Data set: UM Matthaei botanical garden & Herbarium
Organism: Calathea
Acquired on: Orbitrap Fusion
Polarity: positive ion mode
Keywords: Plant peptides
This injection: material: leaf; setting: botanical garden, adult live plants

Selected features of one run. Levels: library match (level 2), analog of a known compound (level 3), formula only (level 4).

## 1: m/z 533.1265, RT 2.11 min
353.0632;999 "C17H14NaO7+"
533.1258;855 "precursor"
515.1165;726 "C23H24NaO12+ (loss of H2O)"
371.0733;484 "C17H16NaO8+"
239.0948;81
235.7603;76
350.0288;74
299.0602;73
453.0191;65
375.4229;62
137.1059;61
82.8670;58
139.8710;57
Result: Likely formula C23H26O13 ([M+Na]+, ion C23H26NaO13+). (p = 0.95)

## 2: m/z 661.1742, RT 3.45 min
661.1727;999 "precursor"
353.0627;962 "C17H14NaO7+"
319.1282;363
591.1890;68
337.3524;62
359.1634;53
138.0323;52
Result: The ion is C29H34NaO16+. (p = 0.92).
Possible structures for C29H34O16 [M+Na]+ (probability): tricin 7-O-neohesperidoside, COc1cc(-c2cc(=O)c3c(O)cc(OC4OC(CO)C(O)C(O)C4OC4OC(C)C(O)C(O)C4O)cc3o2)cc(OC)c1O: 0.17; COc1cc(-c2cc(=O)c3c(O)cc(OC4OC(CO)C(OC5OC(C)C(O)C(O)C5O)C(O)C4O)cc3o2)cc(OC)c1O: 0.07; Tricin 7-rutinoside, COc1cc(-c2cc(=O)c3c(O)cc(OC4OC(COC5OC(C)C(O)C(O)C5O)C(O)C(O)C4O)cc3o2)cc(OC)c1O: 0.06; COc1c(O)ccc(-c2cc(=O)c3c(O)cc(OC4OC(CO)C(O)C(O)C4OC4OC(C)C(O)C(O)C4O)cc3o2)c1OC: 0.04; other: 0.66

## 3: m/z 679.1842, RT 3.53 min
679.1835;999 "precursor"
661.1713;417 "C29H34NaO16+ (loss of H2O)"
353.0641;383
331.1002;210 "C12H20NaO9+"
371.0705;123
533.1227;76
611.5501;63
304.8268;60
506.0058;58
199.1887;55
182.0055;49
72.8903;43
Result: Likely formula C29H36O17 ([M+Na]+, ion C29H36NaO17+). (p = 0.97)

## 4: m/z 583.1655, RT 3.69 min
121.0285;999 "C7H5O2+"
393.0819;487 "C18H17O10+"
163.0384;375 "C9H7O3+"
363.0702;366 "C17H15O9+"
411.0912;345 "C18H19O11+"
309.0608;342 "C14H13O8+"
291.0505;291 "C14H11O7+"
375.0723;280 "C18H15O9+"
379.0896;261 "C14H19O12+"
261.0403;237 "C13H9O6+"
333.0612;235 "C16H13O8+"
427.1020;225
481.1143;222 "C25H21O10+"
409.0937;221
247.0607;201 "C13H11O5+"
315.0508;200 "C16H11O7+"
345.0612;194 "C17H13O8+"
433.0917;192 "C24H17O8+"
Result: Likely formula C26H30O15 ([M+H]+, ion C26H31O15+). (p = 0.96).
Possible structures for C26H30O15 [M+H]+ (probability): O=C(CC(=O)c1c(O)c(C2OCC(O)C(O)C2O)c(O)c(C2OC(CO)C(O)C(O)C2O)c1O)c1ccc(O)cc1: 0.12; other: 0.88

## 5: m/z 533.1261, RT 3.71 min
353.0631;999 "C17H14NaO7+"
533.1277;747 "precursor"
515.1153;672 "C23H24NaO12+ (loss of H2O)"
371.0737;448 "C17H16NaO8+"
354.0725;95
353.1053;59
184.0343;40
158.0862;36
266.8608;34
Result: Likely formula C23H26O13 ([M+Na]+, ion C23H26NaO13+). (p = 0.97)

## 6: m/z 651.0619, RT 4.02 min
587.0457;999 "C29H15O14+ (loss of CH2O2 + H2O)"
615.0399;585
153.0181;394 "C7H5O4+"
247.0236;267 "C12H7O6+"
633.0480;244
571.0503;183 "C29H15O13+ (loss of CH4O4)"
359.0390;104 "C17H11O9+"
394.0322;95
597.0312;93
259.0241;92 "C13H7O6+"
365.0291;87
329.0293;75 "C16H9O8+"
231.0279;65 "C12H7O5+"
369.0224;56
435.0370;55
531.0605;54
421.0198;53
393.0255;52
Result: Likely formula C30H18O17 ([M+H]+, ion C30H19O17+). (p = 0.96)

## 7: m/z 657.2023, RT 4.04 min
223.0600;999 "C11H11O5+"
349.0916;230 "C17H17O8+"
181.0495;178 "C9H9O4+"
331.0809;73 "C17H15O7+"
85.0290;34
247.0601;24
71.0498;23
195.0651;22
373.0911;21
129.0547;13
415.1025;12
391.1024;12
195.0286;11
Result: The ion is C29H37O17+. Likely class: Flavonoids. (p = 0.97)

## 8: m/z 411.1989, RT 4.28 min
411.1985;999 "precursor"
203.0525;632 "C6H12NaO6+"
231.1355;115 "C13H20NaO2+"
366.1362;8
335.2057;7
Result: The ion is C19H32NaO8+. (p = 0.90).
Possible structures for C19H32O8 [M+Na]+ (probability): Rehmaionoside C, CC(=O)C=CC1(O)C(C)(C)CCCC1(C)OC1OC(CO)C(O)C(O)C1O: 0.27; Dihydroroseoside, CC(C=CC1(O)C(C)CC(=O)CC1(C)C)OC1OC(CO)C(O)C(O)C1O: 0.13; CC(=O)CCC1=C(C)C(OC2OC(CO)C(O)C(O)C2O)C(O)CC1(C)C: 0.05; CC(=O)CCC1C(C)=CC(OC2OC(CO)C(O)C(O)C2O)C(O)C1(C)C: 0.03; other: 0.52

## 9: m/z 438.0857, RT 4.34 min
254.0480;999 "C11H12NO4S+"
153.0182;537 "C7H5O4+"
331.0269;265 "C16H11O6S+"
292.2016;243
204.1019;227 "C12H14NO2+"
286.0740;149 "C12H16NO5S+"
169.0318;136 "C8H9O2S+"
147.0444;131 "C9H7O2+"
421.2108;126
293.0470;119 "C14H13O5S+"
333.0440;100 "C16H13O6S+"
321.0431;69 "C15H13O6S+"
420.0753;69 "C19H18NO8S+ (loss of H2O)"
88.0401;64 "C3H6NO2+"
194.0457;60 "C9H8NO4+"
275.0388;51
208.0426;45 "C10H10NO2S+"
421.0588;45 "C19H17O9S+ (loss of NH3)"
Result: Likely formula C19H19NO9S ([M+H]+, ion C19H20NO9S+). (p = 0.93)

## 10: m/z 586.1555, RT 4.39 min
423.0706;999 "C22H15O9+"
532.1235;372 "C28H22NO10+ (loss of 3 H2O)"
440.0973;325 "C22H18NO9+"
85.0289;191 "C4H5O2+"
71.0497;108 "C4H7O+"
550.1340;93 "C28H24NO11+ (loss of 2 H2O)"
405.0605;86 "C22H13O8+"
377.0656;53 "C21H13O7+"
409.0553;51 "C21H13O9+"
129.0546;51 "C6H9O3+"
395.0763;50 "C21H15O8+"
229.0491;36
110.0602;30
482.1083;26
421.0560;24
506.1070;23
195.0290;22
422.0877;22
Result: The ion is C28H28NO13+. (p = 0.93)

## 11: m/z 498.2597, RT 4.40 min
498.2595;999 "precursor"
234.1124;589 "C13H16NO3+"
177.0545;491 "C10H9O3+"
322.2123;481 "C17H28N3O3+"
139.0389;384 "C7H7O3+"
360.1438;138 "C19H22NO6+"
259.0840;99 "C14H13NO4+•"
286.0707;89 "C15H12NO5+"
305.1856;84 "C17H25N2O3+"
268.0600;79 "C15H10NO4+"
163.0388;73 "C9H7O3+"
248.1282;67 "C14H18NO3+"
336.0690;63
256.0601;56 "C14H10NO4+"
397.1151;54
481.2344;50 "C27H33N2O6+ (loss of NH3)"
240.0656;41 "C14H10NO3+"
145.0283;39 "C9H5O2+"
Result: Likely formula C27H35N3O6 ([M+H]+, ion C27H36N3O6+). (p = 1.00)

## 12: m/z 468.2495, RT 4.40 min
468.2492;999 "precursor"
204.1018;549 "C12H14NO2+"
322.2121;392 "C17H28N3O3+"
177.0546;287 "C10H9O3+"
451.2223;207 "C26H31N2O5+ (loss of NH3)"
292.2016;180 "C16H26N3O2+"
147.0439;152 "C9H7O2+"
248.1278;96 "C14H18NO3+"
275.1753;63 "C16H23N2O2+"
234.1117;36 "C13H16NO3+"
304.2012;27 "C17H26N3O2+"
305.1857;25 "C17H25N2O3+"
221.1280;25 "C12H17N2O2+"
450.2391;21
145.0283;21
72.0814;20
129.1387;19
172.1449;19
Result: The ion is C26H34N3O5+. Likely class: Cinnamic acids and derivatives. (p = 1.00)

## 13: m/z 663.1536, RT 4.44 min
663.1533;999 "precursor"
331.0990;353 "C12H20NaO9+"
517.0962;192 "C22H22NaO13+"
355.0423;87 "C16H12NaO8+"
344.8045;50
445.2045;44
391.2166;42
334.0779;42
170.9201;41
Result: The ion is C28H32NaO17+. Likely class: Flavonoids. (p = 0.98).
Possible structures for C28H32O17 [M+Na]+ (probability): Patuletin 3-O-robinobioside, COc1c(O)cc2oc(-c3ccc(O)c(O)c3)c(OC3OC(COC4OC(C)C(O)C(O)C4O)C(O)C(O)C3O)c(=O)c2c1O: 0.15; CC1OC(OCC2OC(Oc3c(-c4ccc(O)c(O)c4)oc4cc(O)c(CO)c(O)c4c3=O)C(O)C(O)C2O)C(O)C(O)C1O: 0.12; laricitrin 3-O-rutinoside, COc1cc(-c2oc3cc(O)cc(O)c3c(=O)c2OC2OC(COC3OC(C)C(O)C(O)C3O)C(O)C(O)C2O)cc(O)c1O: 0.08; COc1c(O)cc(-c2oc3cc(O)cc(O)c3c(=O)c2OC2OC(COC3OC(C)C(O)C(O)C3O)C(O)C(O)C2O)cc1O: 0.08; other: 0.57

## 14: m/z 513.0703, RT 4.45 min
313.0705;999 "C17H13O6+"
283.0600;679 "C16H11O5+"
337.0704;490 "C19H13O6+"
415.1024;478 "C21H19O9+ (loss of H2O4S)"
397.0918;458
367.0811;451 "C20H15O7+"
433.1126;421 "C21H21O10+ (loss of SO3)"
379.0810;361
393.0272;248 "C17H13O9S+"
513.0699;140 "precursor"
323.0905;131 "C19H15O5+"
361.0704;127
295.0596;90 "C17H11O5+"
351.0863;83 "C20H15O6+"
349.0708;71 "C20H13O6+"
271.0611;67 "C15H11O5+"
477.0482;51 "C21H17O11S+ (loss of 2 H2O)"
343.0800;27
Result: Likely formula C21H20O13S ([M+H]+, ion C21H21O13S+). (p = 0.99)

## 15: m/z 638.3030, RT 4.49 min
175.1480;999 "C13H19+"
193.1589;159 "C13H21O+"
133.1013;126 "C10H13+"
119.0856;94 "C9H11+"
233.1175;79 "C14H17O3+"
250.1435;57 "C14H20NO3+"
95.0863;51 "C7H11+"
109.1017;51 "C8H13+"
137.0965;38
85.0290;32
127.0396;28
147.1167;27
135.1169;25
337.3895;23
173.1330;20
109.0285;16
151.1487;14
145.0497;14
Result: Likely formula C28H44O15 ([M+NH4]+, ion C28H48NO15+). (p = 0.96)

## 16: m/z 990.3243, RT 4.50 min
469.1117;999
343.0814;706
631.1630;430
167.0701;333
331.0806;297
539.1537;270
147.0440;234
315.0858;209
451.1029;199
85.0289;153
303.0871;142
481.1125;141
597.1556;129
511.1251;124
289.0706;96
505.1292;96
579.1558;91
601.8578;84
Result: Unknown.

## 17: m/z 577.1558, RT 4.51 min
439.1024;999 "C23H19O9+"
421.0916;754
325.0706;451 "C18H13O6+"
409.0912;373 "C22H17O8+"
541.1334;324 "C27H25O12+ (loss of 2 H2O)"
337.0699;296 "C19H13O6+"
393.0965;273
391.0817;273
523.1245;272 "C27H23O11+ (loss of 3 H2O)"
457.1124;264 "C23H21O10+"
427.1025;262 "C22H19O9+"
307.0598;261 "C18H11O5+"
349.0707;253 "C20H13O6+"
379.0805;249 "C21H15O7+"
295.0605;238 "C17H11O5+"
559.1451;182 "C27H27O13+ (loss of H2O)"
463.1014;159 "C25H19O9+"
505.1114;150 "C27H21O10+ (loss of H8O4)"
Result: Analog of 5,7-dihydroxy-3-(4-hydroxyphenyl)-6,8-bis[3,4,5-trihydroxy-6-(hydroxymethyl)oxan-2-yl]chromen-4-one (O=c1c(-c2ccc(O)cc2)coc2c(C3OC(CO)C(O)C(O)C3O)c(O)c(C3OC(CO)C(O)C(O)C3O)c(O)c12); mass difference -18.0106, -H2O. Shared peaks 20, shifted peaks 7. Ion formula C27H29O14+. Treat the relationship as a lead only.

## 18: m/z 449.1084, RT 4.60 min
287.0548;999 "C15H11O6+"
287.1235;114
85.0289;77 "C4H5O2+"
145.0495;25 "C6H9O4+"
127.0392;23 "C6H7O3+"
97.0287;22 "C5H5O2+"
69.0341;11 "C4H5O+"
Result: Level 2: Kaempferol-3-O-glucoside | C21H20O11 | [M+H]+ | O=c1c(OC2OC(CO)C(O)C(O)C2O)c(-c2ccc(O)cc2)oc2cc(O)cc(O)c12 Alternative with the same formula: Kaempferol-4'-glucoside (O=c1c(O)c(-c2ccc(OC3OC(CO)C(O)C(O)C3O)cc2)oc2cc(O)cc(O)c12). Compound class: Phenylpropanoids and polyketides / Flavonoids.

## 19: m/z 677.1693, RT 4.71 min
677.1673;999 "precursor"
331.0996;593 "C12H20NaO9+"
369.0585;139 "C17H14NaO8+"
280.7744;62
374.8028;60
429.6622;58
407.2299;54
73.0013;43
Result: Likely formula C29H34O17 ([M+Na]+, ion C29H34NaO17+). Likely class: Flavonoids. (p = 0.90).
Possible structures for C29H34O17 [M+Na]+ (probability): Monoxerutin, CC1OC(OCC2OC(Oc3c(-c4ccc(O)c(O)c4)oc4cc(OCCO)cc(O)c4c3=O)C(O)C(O)C2O)C(O)C(O)C1O: 0.46; CC1OC(OCC2OC(Oc3c(-c4ccc(OCCO)c(O)c4)oc4cc(O)cc(O)c4c3=O)C(O)C(O)C2O)C(O)C(O)C1O: 0.07; Spinacetin 3-rutinoside, COc1cc(-c2oc3cc(O)c(OC)c(O)c3c(=O)c2OC2OC(COC3OC(C)C(O)C(O)C3O)C(O)C(O)C2O)ccc1O: 0.05; CC1OC(OCC2OC(Oc3c(-c4ccc(O)c(OCCO)c4)oc4cc(O)cc(O)c4c3=O)C(O)C(O)C2O)C(O)C(O)C1O: 0.04; Limocitrin 3-rutinoside, COc1cc(-c2oc3c(OC)c(O)cc(O)c3c(=O)c2OC2OC(COC3OC(C)C(O)C(O)C3O)C(O)C(O)C2O)ccc1O: 0.04; other: 0.34

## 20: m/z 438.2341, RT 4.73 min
109.1014;999 "C8H13+"
73.0290;470 "C3H5O2+"
85.0289;451 "C4H5O2+"
145.0495;414 "C6H9O4+"
133.0496;374 "C5H9O4+"
67.0549;358 "C5H7+"
97.0288;340 "C5H5O2+"
127.0390;254 "C6H7O3+"
115.0392;247 "C5H7O3+"
163.0602;125 "C6H11O5+"
69.0342;97 "C4H5O+"
241.0707;86
259.0812;78
223.0598;72 "C11H11O5+"
61.0291;62 "C2H5O2+"
150.0761;45 "C5H12NO4+"
57.0342;43 "C3H5O+"
81.0704;36 "C6H9+"
Result: Level 3: related to the [M+NH4]+ ion of 1-Octen-3-yl primeveroside, C=CC(CCCCC)OC1OC(COC2OCC(O)C(O)C2O)C(O)C(O)C1O, with -H2 (-2.0157 Da). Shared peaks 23, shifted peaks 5. Ion C19H36NO10+, neutral C19H32O10. Treat the relationship as a lead only.

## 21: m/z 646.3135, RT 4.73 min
646.3121;999 "precursor"
337.1066;920 "C20H17O5+"
616.3016;565 "C35H42N3O7+ (loss of CH2O)"
204.1019;423 "C12H14NO2+"
305.0809;318 "C19H13O4+"
629.2879;259 "C36H41N2O8+ (loss of NH3)"
500.2751;249 "C27H38N3O6+"
292.2021;237 "C16H26N3O2+"
201.0545;236 "C12H9O3+"
325.1063;166 "C19H17O5+"
137.0596;148 "C8H9O2+"
470.2682;137
275.1749;74 "C16H23N2O2+"
599.2739;74 "C35H39N2O7+ (loss of CH5NO)"
426.1910;68 "C24H28NO6+"
628.3045;59 "C36H42N3O7+ (loss of H2O)"
482.2649;57 "C27H36N3O5+"
355.1195;52 "C20H19O6+"
Result: Likely formula C36H43N3O8 ([M+H]+, ion C36H44N3O8+). Likely class: 2-arylbenzofuran flavonoids. (p = 0.96)

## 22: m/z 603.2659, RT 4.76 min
211.1691;999 "C13H23O2+"
193.1585;591 "C13H21O+"
135.1168;563 "C10H15+"
175.1481;421 "C13H19+"
109.1014;417 "C8H13+"
115.0394;310 "C5H7O3+"
133.0501;298 "C5H9O4+"
127.0392;241 "C6H7O3+"
119.0857;220 "C9H11+"
85.0289;185 "C4H5O2+"
145.0491;167 "C6H9O4+"
97.0288;166 "C5H5O2+"
109.0289;126 "C6H5O2+"
137.0963;118 "C9H13O+"
95.0858;118 "C7H11+"
69.0706;100 "C5H9+"
213.0389;78 "C9H9O6+"
69.0340;77 "C4H5O+"
Result: The ion is C28H43O14+. (p = 0.95)

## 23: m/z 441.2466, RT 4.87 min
441.2456;999 "precursor"
263.1980;167 "C15H28NaO2+"
201.0369;120 "C6H10NaO6+"
203.0524;94 "C6H12NaO6+"
261.1821;59 "C15H26NaO2+"
337.4171;7
279.1575;6
Result: Likely formula C21H38O8 ([M+Na]+, ion C21H38NaO8+). (p = 0.99)

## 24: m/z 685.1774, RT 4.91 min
427.1025;999 "C22H19O9+"
409.0916;864 "C22H17O8+"
121.0287;735 "C7H5O2+"
391.0817;684 "C22H15O7+"
379.0805;452 "C21H15O7+"
325.0706;326 "C18H13O6+"
547.1225;297 "C29H23O11+"
511.1224;255 "C26H23O11+"
601.1327;235 "C32H25O12+ (loss of CH8O4)"
355.0808;176 "C19H15O7+"
349.0708;172 "C20H13O6+"
337.0696;166 "C19H13O6+"
481.1127;165 "C25H21O10+"
529.1160;147
631.1443;138 "C33H27O13+ (loss of 3 H2O)"
457.0996;120 "C19H21O13+"
433.0907;117 "C24H17O8+"
613.1349;107 "C33H25O12+ (loss of H8O4)"
Result: Likely formula C33H32O16 ([M+H]+, ion C33H33O16+). Likely class: Flavonoids. (p = 0.95).
Possible structures for C33H32O16 [M+H]+ (probability): O=C(OC1C(c2c(O)c(C3OCC(O)C(O)C3O)c(O)c3c(=O)cc(-c4ccc(O)cc4)oc23)OC(CO)C(O)C1O)c1ccc(O)cc1 (in silico): 0.08; O=C(OC1C(c2c(O)c(C3OCC(O)C(O)C3O)c3oc(-c4ccc(O)cc4)cc(=O)c3c2O)OC(CO)C(O)C1O)c1ccc(O)cc1 (in silico): 0.04; other: 0.88

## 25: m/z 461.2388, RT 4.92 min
177.1637;999 "C13H21+"
195.1742;193 "C13H23O+"
213.1846;189 "C13H25O2+"
121.1014;160 "C9H13+"
127.0391;98 "C6H7O3+"
85.0289;85 "C4H5O2+"
99.0807;77 "C6H11O+"
95.0860;75 "C7H11+"
105.0184;68 "C3H5O4+"
107.0857;62 "C8H11+"
109.0285;41 "C6H5O2+"
97.0287;39
135.1171;34
231.0487;26
87.0080;25
145.0490;25
159.0296;25
111.0806;25
Result: The ion is C22H37O10+. (p = 1.00)

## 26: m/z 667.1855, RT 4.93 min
667.1849;999 "precursor"
329.0840;596 "C12H18NaO9+"
361.0872;306 "C25H13O3+"
167.0312;110 "C6H8NaO4+"
297.1542;46 "C12H25O8+"
349.4212;43
501.6944;41
147.1409;40
Result: Likely formula C28H36O17 ([M+Na]+, ion C28H36NaO17+). Likely class: Carboxylic acids and derivatives. (p = 0.92)

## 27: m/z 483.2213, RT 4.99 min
465.2094;999 "C22H34NaO9+ (loss of H2O)"
483.2198;260 "precursor"
421.2191;177 "C21H34NaO7+ (loss of CH2O3)"
439.2283;55 "C21H36NaO8+ (loss of CO2)"
271.0421;23
379.2090;20
227.0527;14
337.3865;11
421.2761;10
Result: Likely formula C22H36O10 ([M+Na]+, ion C22H36NaO10+). (p = 0.94)

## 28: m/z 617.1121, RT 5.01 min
617.1108;999 "precursor"
369.0580;418 "C17H14NaO8+"
573.1195;324 "C25H26NaO14+ (loss of CO2)"
271.0431;258 "C9H12NaO8+"
368.0482;151
531.1108;106 "C23H24NaO13+ (loss of C3H2O3)"
227.0519;48 "C8H12NaO6+"
221.8460;44
568.1205;42
479.8602;42
74.9022;42
286.3382;39
150.0262;37
82.9737;35 "CNaO3+"
88.8682;31
Result: Likely formula C26H26O16 ([M+Na]+, ion C26H26NaO16+). Likely class: Flavonoids. (p = 0.95).
Possible structures for C26H26O16 [M+Na]+ (probability): COc1cc(-c2oc3cc(O)cc(O)c3c(=O)c2OC2OC(COC(=O)CC(=O)O)C(O)C(O)C2O)cc(OC)c1O (in silico): 0.14; other: 0.86

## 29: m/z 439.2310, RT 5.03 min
439.2304;999 "precursor"
203.0524;759 "C6H12NaO6+"
133.1012;359 "C10H13+"
191.1429;286 "C13H19O+"
259.1667;201 "C15H24NaO2+"
137.0961;183 "C9H13O+"
173.1325;39 "C13H17+"
261.1820;37 "C15H26NaO2+"
149.1325;34 "C11H17+"
107.0858;29
149.0959;24
121.1012;17
127.0386;17
189.1255;16
163.1476;12
135.0804;12
69.0340;12
201.0371;11
Result: Likely formula C21H36O8 ([M+Na]+, ion C21H36NaO8+). (p = 0.98)
